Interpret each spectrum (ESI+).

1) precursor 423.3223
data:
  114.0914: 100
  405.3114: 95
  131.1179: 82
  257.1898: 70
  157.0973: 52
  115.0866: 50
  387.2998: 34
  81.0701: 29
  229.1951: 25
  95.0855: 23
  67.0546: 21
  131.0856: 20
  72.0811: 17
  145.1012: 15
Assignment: Ion C24H43N2O4+, likely [M+H]+ of C24H42N2O4; structure open. Confidence 0.88. RT = 250 s.
Assigned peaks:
  405.3114: C24H41N2O3+ (loss of H2O)
  387.2998: C24H39N2O2+ (loss of 2 H2O)
  229.1951: C17H25+
  157.0973: C7H13N2O2+
  145.1012: C11H13+
  131.1179: C6H15N2O+
  131.0856: C10H11+
  115.0866: C5H11N2O+
  114.0914: C6H12NO+
  95.0855: C7H11+
  81.0701: C6H9+
  72.0811: C4H10N+
  67.0546: C5H7+

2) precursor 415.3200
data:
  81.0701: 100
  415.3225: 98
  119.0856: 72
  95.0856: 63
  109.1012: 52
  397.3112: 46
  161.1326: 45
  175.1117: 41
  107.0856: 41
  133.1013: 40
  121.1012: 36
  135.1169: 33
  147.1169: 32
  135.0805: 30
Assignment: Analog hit: cholestan-6-oxo-3,5-diol (LMST01010126) | CC(C)CCCC(C)C1CCC2C3CC(=O)C4(O)CC(O)CCC4(C)C3CCC12C | [M+H-H2O]+ | delta +13.9793 | +O -H2. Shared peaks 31, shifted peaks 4. Ion formula C27H43O3+. Most simply CH2 oxidized to a carbonyl, position undetermined. The scaffold is a hypothesis. RT = 309 s.
Assigned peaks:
  415.3225: C27H43O3+ (precursor)
  397.3112: C27H41O2+ (loss of H2O)
  175.1117: C12H15O+
  161.1326: C12H17+
  147.1169: C11H15+
  135.1169: C10H15+
  135.0805: C9H11O+
  133.1013: C10H13+
  119.0856: C9H11+
  109.1012: C8H13+
  107.0856: C8H11+
  95.0856: C7H11+
  81.0701: C6H9+

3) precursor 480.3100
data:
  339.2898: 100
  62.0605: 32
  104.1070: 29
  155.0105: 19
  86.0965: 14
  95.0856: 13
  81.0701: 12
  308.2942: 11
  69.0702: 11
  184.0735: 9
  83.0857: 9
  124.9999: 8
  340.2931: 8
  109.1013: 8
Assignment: Composition C23H47NO7P+; not identified further. Likely class: Glycerophospholipids. Confidence 1.00. RT = 311 s.
Assigned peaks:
  339.2898: C21H39O3+
  308.2942: C20H38NO+
  184.0735: C5H15NO4P+
  155.0105: C3H8O5P+
  124.9999: C2H6O4P+
  109.1013: C8H13+
  104.1070: C5H14NO+
  95.0856: C7H11+
  86.0965: C5H12N+
  83.0857: C6H11+
  81.0701: C6H9+
  69.0702: C5H9+
  62.0605: C2H8NO+

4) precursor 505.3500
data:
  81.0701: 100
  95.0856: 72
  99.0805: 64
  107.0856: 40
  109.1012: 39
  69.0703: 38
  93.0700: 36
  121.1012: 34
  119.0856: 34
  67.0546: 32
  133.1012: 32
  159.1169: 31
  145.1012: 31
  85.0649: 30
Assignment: Composition C30H49O6+; not identified further. Confidence 1.00. RT = 267 s.
Assigned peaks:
  159.1169: C12H15+
  145.1012: C11H13+
  133.1012: C10H13+
  119.0856: C9H11+
  109.1012: C8H13+
  107.0856: C8H11+
  99.0805: C6H11O+
  95.0856: C7H11+
  93.0700: C7H9+
  85.0649: C5H9O+
  81.0701: C6H9+
  69.0703: C5H9+
  67.0546: C5H7+

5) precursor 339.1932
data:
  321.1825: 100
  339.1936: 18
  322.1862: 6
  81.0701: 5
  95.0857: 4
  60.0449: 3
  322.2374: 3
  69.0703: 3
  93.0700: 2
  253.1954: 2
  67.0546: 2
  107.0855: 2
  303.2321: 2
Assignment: Composition C20H28NaO3+; not identified further. Confidence 0.98. RT = 303 s.
Assigned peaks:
  339.1936: C20H28NaO3+ (precursor)
  321.1825: C20H26NaO2+ (loss of H2O)
  81.0701: C6H9+

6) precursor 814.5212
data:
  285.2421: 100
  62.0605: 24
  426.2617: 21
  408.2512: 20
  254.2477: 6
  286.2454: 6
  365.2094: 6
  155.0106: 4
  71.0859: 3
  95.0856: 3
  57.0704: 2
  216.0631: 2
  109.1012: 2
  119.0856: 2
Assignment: Unassigned. RT = 290 s

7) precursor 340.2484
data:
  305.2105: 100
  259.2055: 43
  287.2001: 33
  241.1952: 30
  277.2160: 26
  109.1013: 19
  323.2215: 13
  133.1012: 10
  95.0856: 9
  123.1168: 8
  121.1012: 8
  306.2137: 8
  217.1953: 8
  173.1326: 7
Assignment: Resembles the [M+NH4]+ spectrum of Isolactarorufin (CC1(C)CC2C(C1)C(C)(O)C13CC1(COC3=O)C2O, m/z 284.1856); the precursor differs by +C4H8. (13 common, 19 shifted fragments) Likely C19H30O4, observed as [M+NH4]+. The formula is firmer than the structure. RT = 264 s.
Assigned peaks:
  323.2215: C19H31O4+ (loss of NH3)
  305.2105: C19H29O3+ (loss of H2O + NH3)
  287.2001: C19H27O2+ (loss of 2 H2O + NH3)
  277.2160: C18H29O2+ (loss of CH5NO2)
  259.2055: C18H27O+ (loss of CH7NO3)
  241.1952: C18H25+ (loss of CH9NO4)
  217.1953: C16H25+
  173.1326: C13H17+
  133.1012: C10H13+
  123.1168: C9H15+
  95.0856: C7H11+

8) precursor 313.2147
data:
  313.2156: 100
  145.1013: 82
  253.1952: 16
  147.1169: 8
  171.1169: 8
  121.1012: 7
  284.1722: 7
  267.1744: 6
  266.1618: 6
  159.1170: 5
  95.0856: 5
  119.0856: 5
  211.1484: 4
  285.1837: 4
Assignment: Composition C21H29O2+; not identified further. Confidence 0.99. RT = 312 s.
Assigned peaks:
  313.2156: C21H29O2+ (precursor)
  285.1837: C19H25O2+ (loss of C2H4)
  267.1744: C19H23O+ (loss of C2H6O)
  253.1952: C19H25+ (loss of C2H4O2)
  211.1484: C16H19+
  171.1169: C13H15+
  159.1170: C12H15+
  147.1169: C11H15+
  145.1013: C11H13+
  119.0856: C9H11+
  95.0856: C7H11+

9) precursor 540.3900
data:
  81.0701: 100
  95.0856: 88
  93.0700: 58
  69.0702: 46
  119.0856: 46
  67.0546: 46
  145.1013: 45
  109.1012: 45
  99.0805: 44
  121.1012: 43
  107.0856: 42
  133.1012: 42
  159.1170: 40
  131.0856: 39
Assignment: Ion C30H54NO7+, likely [M+NH4]+ of C30H50O7; structure open. Confidence 0.92. RT = 302 s.
Assigned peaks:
  159.1170: C12H15+
  145.1013: C11H13+
  133.1012: C10H13+
  131.0856: C10H11+
  119.0856: C9H11+
  109.1012: C8H13+
  107.0856: C8H11+
  99.0805: C6H11O+
  95.0856: C7H11+
  93.0700: C7H9+
  81.0701: C6H9+
  69.0702: C5H9+
  67.0546: C5H7+

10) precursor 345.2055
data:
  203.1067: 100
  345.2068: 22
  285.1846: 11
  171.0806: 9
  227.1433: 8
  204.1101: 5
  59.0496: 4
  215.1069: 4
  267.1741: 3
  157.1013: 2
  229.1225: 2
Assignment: Ion C21H29O4+, likely [M+H]+ of C21H28O4; structure open. Likely class: Prenol lipids. Confidence 0.99. RT = 283 s.
Assigned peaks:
  345.2068: C21H29O4+ (precursor)
  285.1846: C19H25O2+ (loss of C2H4O2)
  227.1433: C16H19O+
  215.1069: C14H15O2+
  203.1067: C13H15O2+
  171.0806: C12H11O+
  59.0496: C3H7O+
Ranked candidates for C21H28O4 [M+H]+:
  Methyl 15-hydroxy-7-oxodehydroabietate, COC(=O)C1(C)CCCC2(C)c3ccc(C(C)(C)O)cc3C(=O)CC12 38%
  COC(=O)C1(C)CCCC2(C)c3cc(OC)c(C(C)=O)cc3CCC12 27%
  COC(=O)C1(C)CCCC2(C)c3cc(O)c(C(C)C)cc3C(=O)CC12 5%
  something else 30%

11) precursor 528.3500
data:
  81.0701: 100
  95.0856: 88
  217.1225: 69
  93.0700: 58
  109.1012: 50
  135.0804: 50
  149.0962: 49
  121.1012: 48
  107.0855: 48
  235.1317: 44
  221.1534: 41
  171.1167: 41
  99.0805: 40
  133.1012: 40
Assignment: Composition C28H50NO8+; not identified further. Confidence 0.92. RT = 274 s.
Assigned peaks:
  235.1317: C14H19O3+
  221.1534: C14H21O2+
  217.1225: C14H17O2+
  171.1167: C13H15+
  149.0962: C10H13O+
  135.0804: C9H11O+
  133.1012: C10H13+
  109.1012: C8H13+
  107.0855: C8H11+
  99.0805: C6H11O+
  95.0856: C7H11+
  93.0700: C7H9+
  81.0701: C6H9+

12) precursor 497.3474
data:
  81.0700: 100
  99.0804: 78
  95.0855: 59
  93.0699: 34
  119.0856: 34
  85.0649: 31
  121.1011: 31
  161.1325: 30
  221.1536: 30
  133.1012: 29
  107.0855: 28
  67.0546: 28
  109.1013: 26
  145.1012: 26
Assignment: C28H49O7+ fits the precursor and fragments; [M+H]+ of C28H48O7. Structure not assigned. RT = 283 s.
Assigned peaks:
  221.1536: C14H21O2+
  161.1325: C12H17+
  145.1012: C11H13+
  133.1012: C10H13+
  119.0856: C9H11+
  109.1013: C8H13+
  107.0855: C8H11+
  99.0804: C6H11O+
  95.0855: C7H11+
  93.0699: C7H9+
  85.0649: C5H9O+
  81.0700: C6H9+
  67.0546: C5H7+

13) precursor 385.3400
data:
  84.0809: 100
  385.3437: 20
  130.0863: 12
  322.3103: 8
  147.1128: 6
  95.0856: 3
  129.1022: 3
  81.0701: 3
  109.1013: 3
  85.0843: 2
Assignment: Neutral formula C22H44N2O3 ([M+H]+); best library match Lys-C16:0, SMILES CCCCCCCCCCCCCCCC(=O)NC(CCCCN)C(=O)O. Chain, branch and double-bond positions are not determined. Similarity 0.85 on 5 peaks. RT = 308 s.
Assigned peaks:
  385.3437: C22H45N2O3+ (precursor)
  147.1128: C6H15N2O2+
  130.0863: C6H12NO2+
  129.1022: C6H13N2O+
  95.0856: C7H11+
  84.0809: C5H10N+
  81.0701: C6H9+

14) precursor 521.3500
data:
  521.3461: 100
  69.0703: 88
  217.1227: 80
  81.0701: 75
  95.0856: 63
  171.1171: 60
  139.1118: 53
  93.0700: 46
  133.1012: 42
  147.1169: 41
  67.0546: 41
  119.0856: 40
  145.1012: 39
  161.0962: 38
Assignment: Composition C30H49O7+; not identified further. This ion alone may not settle the call. Confidence 0.91. RT = 277 s.
Assigned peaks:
  521.3461: C30H49O7+ (precursor)
  217.1227: C14H17O2+
  171.1171: C13H15+
  161.0962: C11H13O+
  147.1169: C11H15+
  145.1012: C11H13+
  139.1118: C9H15O+
  133.1012: C10H13+
  119.0856: C9H11+
  95.0856: C7H11+
  93.0700: C7H9+
  81.0701: C6H9+
  69.0703: C5H9+
  67.0546: C5H7+

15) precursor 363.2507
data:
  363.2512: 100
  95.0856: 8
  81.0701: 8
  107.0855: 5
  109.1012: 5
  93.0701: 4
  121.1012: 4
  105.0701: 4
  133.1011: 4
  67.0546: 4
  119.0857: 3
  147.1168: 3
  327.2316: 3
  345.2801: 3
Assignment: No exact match. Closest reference: FA 20:3 ([M+Na]+ 329.2451), shifted by +34.0055 (+H2O2). (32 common, 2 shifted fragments) So [M+Na]+ of C20H36O4. Suggests two hydroxyls across a double bond. The link is tentative. RT = 306 s.
Assigned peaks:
  363.2512: C20H36NaO4+ (precursor)
  147.1168: C11H15+
  133.1011: C10H13+
  119.0857: C9H11+
  109.1012: C8H13+
  107.0855: C8H11+
  105.0701: C8H9+
  95.0856: C7H11+
  93.0701: C7H9+
  81.0701: C6H9+
  67.0546: C5H7+

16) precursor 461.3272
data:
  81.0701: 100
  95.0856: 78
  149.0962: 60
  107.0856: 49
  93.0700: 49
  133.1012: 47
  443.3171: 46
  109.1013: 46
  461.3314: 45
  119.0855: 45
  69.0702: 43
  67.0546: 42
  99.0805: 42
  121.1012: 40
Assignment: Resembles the [M+H-H2O]+ spectrum of 2alpha,3beta,12alpha,21,24(R),25-Hexahydroxylanost-8-ene (CC(C)(O)C(O)CCC(CO)C1CCC2(C)C3=C(CC(O)C12C)C1(C)CC(O)C(O)C(C)(C)C1CC3, m/z 491.3731); the precursor differs by -C2H6. 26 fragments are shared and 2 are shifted. Ion formula C28H45O5+. The link is tentative. RT = 280 s.
Assigned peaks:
  461.3314: C28H45O5+ (precursor)
  133.1012: C10H13+
  119.0855: C9H11+
  109.1013: C8H13+
  107.0856: C8H11+
  95.0856: C7H11+
  93.0700: C7H9+
  81.0701: C6H9+
  69.0702: C5H9+
  67.0546: C5H7+

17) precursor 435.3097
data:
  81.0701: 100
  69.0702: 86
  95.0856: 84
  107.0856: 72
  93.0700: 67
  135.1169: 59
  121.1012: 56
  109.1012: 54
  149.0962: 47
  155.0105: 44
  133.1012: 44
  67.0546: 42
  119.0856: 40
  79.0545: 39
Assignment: Composition C26H43O5+; not identified further. Confidence 0.92. RT = 296 s.
Assigned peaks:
  149.0962: C10H13O+
  135.1169: C10H15+
  133.1012: C10H13+
  119.0856: C9H11+
  109.1012: C8H13+
  107.0856: C8H11+
  95.0856: C7H11+
  93.0700: C7H9+
  81.0701: C6H9+
  79.0545: C6H7+
  69.0702: C5H9+
  67.0546: C5H7+

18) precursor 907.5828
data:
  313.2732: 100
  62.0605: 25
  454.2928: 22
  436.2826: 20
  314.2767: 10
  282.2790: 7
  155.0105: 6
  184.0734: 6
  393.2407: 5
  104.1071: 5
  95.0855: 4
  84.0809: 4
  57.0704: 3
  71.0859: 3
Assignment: Composition C42H89N2O14P2+; not identified further. Confidence 0.99. RT = 307 s.
Assigned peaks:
  313.2732: C19H37O3+
  282.2790: C18H36NO+
  184.0734: C5H15NO4P+
  155.0105: C3H8O5P+
  104.1071: C5H14NO+
  95.0855: C7H11+
  62.0605: C2H8NO+

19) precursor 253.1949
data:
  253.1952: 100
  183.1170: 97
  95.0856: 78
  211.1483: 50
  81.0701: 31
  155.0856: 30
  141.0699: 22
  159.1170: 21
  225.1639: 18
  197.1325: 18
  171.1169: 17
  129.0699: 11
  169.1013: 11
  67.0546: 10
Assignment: Composition C19H25+; not identified further. Confidence 1.00. RT = 305 s.
Assigned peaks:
  253.1952: C19H25+ (precursor)
  225.1639: C17H21+ (loss of C2H4)
  211.1483: C16H19+ (loss of C3H6)
  197.1325: C15H17+ (loss of C4H8)
  183.1170: C14H15+ (loss of C5H10)
  171.1169: C13H15+ (loss of C6H10)
  169.1013: C13H13+ (loss of C6H12)
  159.1170: C12H15+ (loss of C7H10)
  155.0856: C12H11+ (loss of C7H14)
  141.0699: C11H9+
  129.0699: C10H9+
  95.0856: C7H11+
  81.0701: C6H9+
  67.0546: C5H7+

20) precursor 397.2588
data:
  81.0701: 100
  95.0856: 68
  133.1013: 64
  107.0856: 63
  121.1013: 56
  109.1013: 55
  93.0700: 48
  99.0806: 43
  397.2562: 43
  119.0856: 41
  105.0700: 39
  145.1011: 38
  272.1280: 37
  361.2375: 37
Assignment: Composition C22H37O6+; not identified further. Confidence 0.97. RT = 247 s.
Assigned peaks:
  397.2562: C22H37O6+ (precursor)
  361.2375: C22H33O4+ (loss of 2 H2O)
  145.1011: C11H13+
  133.1013: C10H13+
  119.0856: C9H11+
  109.1013: C8H13+
  107.0856: C8H11+
  105.0700: C8H9+
  99.0806: C6H11O+
  95.0856: C7H11+
  93.0700: C7H9+
  81.0701: C6H9+

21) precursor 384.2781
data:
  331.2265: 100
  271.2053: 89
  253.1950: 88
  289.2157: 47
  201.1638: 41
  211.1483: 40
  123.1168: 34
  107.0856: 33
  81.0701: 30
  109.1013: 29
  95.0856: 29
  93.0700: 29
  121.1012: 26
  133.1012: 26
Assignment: Ion C21H38NO5+, likely [M+NH4]+ of C21H34O5; structure open. Confidence 0.99. RT = 263 s.
Assigned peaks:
  331.2265: C21H31O3+ (loss of 2 H2O + NH3)
  289.2157: C19H29O2+ (loss of C2H9NO3)
  271.2053: C19H27O+
  253.1950: C19H25+
  211.1483: C16H19+
  201.1638: C15H21+
  133.1012: C10H13+
  123.1168: C9H15+
  109.1013: C8H13+
  107.0856: C8H11+
  95.0856: C7H11+
  93.0700: C7H9+
  81.0701: C6H9+
Ranked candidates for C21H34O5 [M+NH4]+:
  COC(=O)C1(C)CCCC2(C)C1CCC13OC(CC21)C(O)(C(C)C)C3O 21%
  COC(=O)C1(C)CCCC2(C)C1CCC1(O)C2CC2OC2(C(C)C)C1O 6%
  COC(=O)C1(C)CCCC2(C)C1CCC1(O)C2CC(O)C2(C(C)C)OC12 4%
  COC(=O)C1(C)CCCC2(C)C1CC(O)C13OC1C(O)(C(C)C)CCC23 3%
  something else 66%

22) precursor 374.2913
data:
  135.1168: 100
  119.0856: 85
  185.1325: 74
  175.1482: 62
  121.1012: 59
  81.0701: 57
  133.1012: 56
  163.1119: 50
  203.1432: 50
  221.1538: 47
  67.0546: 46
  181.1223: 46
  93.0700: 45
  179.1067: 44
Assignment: Ion C20H40NO5+, likely [M+NH4]+ of C20H36O5; structure open. Confidence 0.91. RT = 249 s.
Assigned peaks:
  203.1432: C14H19O+
  185.1325: C14H17+
  181.1223: C11H17O2+
  179.1067: C11H15O2+
  175.1482: C13H19+
  163.1119: C11H15O+
  135.1168: C10H15+
  133.1012: C10H13+
  119.0856: C9H11+
  93.0700: C7H9+
  81.0701: C6H9+
  67.0546: C5H7+

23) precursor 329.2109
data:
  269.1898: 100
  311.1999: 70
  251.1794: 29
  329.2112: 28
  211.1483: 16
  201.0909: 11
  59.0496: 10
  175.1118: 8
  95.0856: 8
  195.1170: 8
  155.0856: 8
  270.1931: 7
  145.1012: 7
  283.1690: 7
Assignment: Level 3: related to the [M+H-H2O]+ ion of 9-hydroxy-7-(2-hydroxypropan-2-yl)-1,4a-dimethyl-2,3,4,9,10,10a-hexahydrophenanthrene-1-carboxylic acid, CC(C)(O)c1ccc2c(c1)C(O)CC1C(C)(C(=O)O)CCCC21C, with +CH2 (+14.0157 Da). (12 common, 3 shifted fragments) Ion formula C21H29O3+. Suggests one more CH2 (methylated form or homolog). The scaffold is a hypothesis. RT = 266 s.
Assigned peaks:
  329.2112: C21H29O3+ (precursor)
  311.1999: C21H27O2+ (loss of H2O)
  269.1898: C19H25O+ (loss of C2H4O2)
  251.1794: C19H23+ (loss of C2H6O3)
  211.1483: C16H19+
  195.1170: C15H15+
  175.1118: C12H15O+
  155.0856: C12H11+
  145.1012: C11H13+
  95.0856: C7H11+
  59.0496: C3H7O+

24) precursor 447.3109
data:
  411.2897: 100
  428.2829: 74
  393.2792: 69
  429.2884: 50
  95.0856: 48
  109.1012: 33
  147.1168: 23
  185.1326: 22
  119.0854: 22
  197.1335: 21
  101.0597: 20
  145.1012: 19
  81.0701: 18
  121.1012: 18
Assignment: Composition C27H43O5+; not identified further. Confidence 1.00. RT = 257 s.
Assigned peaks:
  411.2897: C27H39O3+ (loss of 2 H2O)
  393.2792: C27H37O2+ (loss of 3 H2O)
  197.1335: C15H17+
  185.1326: C14H17+
  147.1168: C11H15+
  145.1012: C11H13+
  119.0854: C9H11+
  109.1012: C8H13+
  101.0597: C5H9O2+
  95.0856: C7H11+
  81.0701: C6H9+

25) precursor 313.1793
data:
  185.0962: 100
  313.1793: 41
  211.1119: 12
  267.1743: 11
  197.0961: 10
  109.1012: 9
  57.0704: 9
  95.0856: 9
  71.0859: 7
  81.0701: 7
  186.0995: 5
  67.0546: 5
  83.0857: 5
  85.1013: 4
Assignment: Composition C20H25O3+; not identified further. Confidence 1.00. RT = 304 s.
Assigned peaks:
  313.1793: C20H25O3+ (precursor)
  267.1743: C19H23O+ (loss of CH2O2)
  211.1119: C15H15O+
  197.0961: C14H13O+
  185.0962: C13H13O+
  109.1012: C8H13+
  95.0856: C7H11+
  85.1013: C6H13+
  83.0857: C6H11+
  81.0701: C6H9+
  71.0859: C5H11+
  67.0546: C5H7+
  57.0704: C4H9+

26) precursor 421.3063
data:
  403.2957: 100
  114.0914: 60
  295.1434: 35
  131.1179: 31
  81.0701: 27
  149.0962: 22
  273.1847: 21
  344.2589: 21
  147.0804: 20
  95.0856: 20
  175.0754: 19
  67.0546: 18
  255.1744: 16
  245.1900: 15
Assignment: Composition C27H42NaO2+; not identified further. This ion alone may not settle the call. Confidence 0.96. RT = 280 s.
Assigned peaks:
  403.2957: C27H40NaO+ (loss of H2O)
  255.1744: C18H23O+
  245.1900: C17H25O+
  175.0754: C11H11O2+
  149.0962: C10H13O+
  147.0804: C10H11O+
  95.0856: C7H11+
  81.0701: C6H9+
  67.0546: C5H7+

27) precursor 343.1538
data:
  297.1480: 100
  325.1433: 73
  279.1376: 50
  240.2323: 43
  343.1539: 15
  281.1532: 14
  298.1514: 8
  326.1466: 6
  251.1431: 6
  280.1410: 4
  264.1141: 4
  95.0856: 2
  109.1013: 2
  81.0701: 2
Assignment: Composition C20H23O5+; not identified further. Confidence 1.00. RT = 254 s.
Assigned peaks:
  343.1539: C20H23O5+ (precursor)
  325.1433: C20H21O4+ (loss of H2O)
  297.1480: C19H21O3+ (loss of CH2O2)
  281.1532: C19H21O2+ (loss of CH2O3)
  279.1376: C19H19O2+ (loss of CH2O2 + H2O)
  251.1431: C18H19O+ (loss of C2H4O4)

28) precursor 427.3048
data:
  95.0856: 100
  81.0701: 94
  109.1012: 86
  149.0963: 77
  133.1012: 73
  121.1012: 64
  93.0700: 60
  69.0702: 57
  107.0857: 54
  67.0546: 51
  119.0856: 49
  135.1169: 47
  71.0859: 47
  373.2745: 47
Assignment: Best ion formula, uncertain: C24H43O6+. This ion alone may not settle the call. Confidence 0.66. RT = 307 s.
Assigned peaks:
  373.2745: C24H37O3+ (loss of 3 H2O)
  149.0963: C10H13O+
  135.1169: C10H15+
  133.1012: C10H13+
  119.0856: C9H11+
  109.1012: C8H13+
  107.0857: C8H11+
  95.0856: C7H11+
  93.0700: C7H9+
  81.0701: C6H9+
  71.0859: C5H11+
  69.0702: C5H9+
  67.0546: C5H7+

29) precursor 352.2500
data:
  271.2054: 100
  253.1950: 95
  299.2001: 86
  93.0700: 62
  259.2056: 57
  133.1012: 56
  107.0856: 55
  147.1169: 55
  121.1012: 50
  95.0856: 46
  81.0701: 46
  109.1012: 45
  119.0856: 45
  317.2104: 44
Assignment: Ion C20H34NO4+, likely [M+NH4]+ of C20H30O4; structure open. Confidence 0.96. RT = 289 s.
Assigned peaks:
  317.2104: C20H29O3+ (loss of H2O + NH3)
  299.2001: C20H27O2+ (loss of 2 H2O + NH3)
  271.2054: C19H27O+ (loss of CH7NO3)
  259.2056: C18H27O+ (loss of C2H7NO3)
  253.1950: C19H25+ (loss of CH9NO4)
  147.1169: C11H15+
  133.1012: C10H13+
  119.0856: C9H11+
  109.1012: C8H13+
  107.0856: C8H11+
  95.0856: C7H11+
  93.0700: C7H9+
  81.0701: C6H9+

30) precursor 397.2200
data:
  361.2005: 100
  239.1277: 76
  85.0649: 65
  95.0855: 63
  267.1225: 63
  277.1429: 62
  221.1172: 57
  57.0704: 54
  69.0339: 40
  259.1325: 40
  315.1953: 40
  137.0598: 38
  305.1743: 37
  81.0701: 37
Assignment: Ion C21H33O7+, likely [M+H]+ of C21H32O7; structure open. Confidence 0.94. RT = 278 s.
Assigned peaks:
  361.2005: C21H29O5+ (loss of 2 H2O)
  315.1953: C20H27O3+ (loss of CH6O4)
  305.1743: C18H25O4+ (loss of C3H8O3)
  277.1429: C16H21O4+
  267.1225: C14H19O5+
  239.1277: C13H19O4+
  221.1172: C13H17O3+
  137.0598: C8H9O2+
  95.0855: C7H11+
  85.0649: C5H9O+
  81.0701: C6H9+
  69.0339: C4H5O+
  57.0704: C4H9+

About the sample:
Source: Homo sapiens
Acquired on: Q Exactive
Method: C18 positive ESI, Q Exactive
Material: feces
Extract: ethanol-water (9:1)
Clinical group: healthy
Study: Amerindians UrbanizationGradient
Accession: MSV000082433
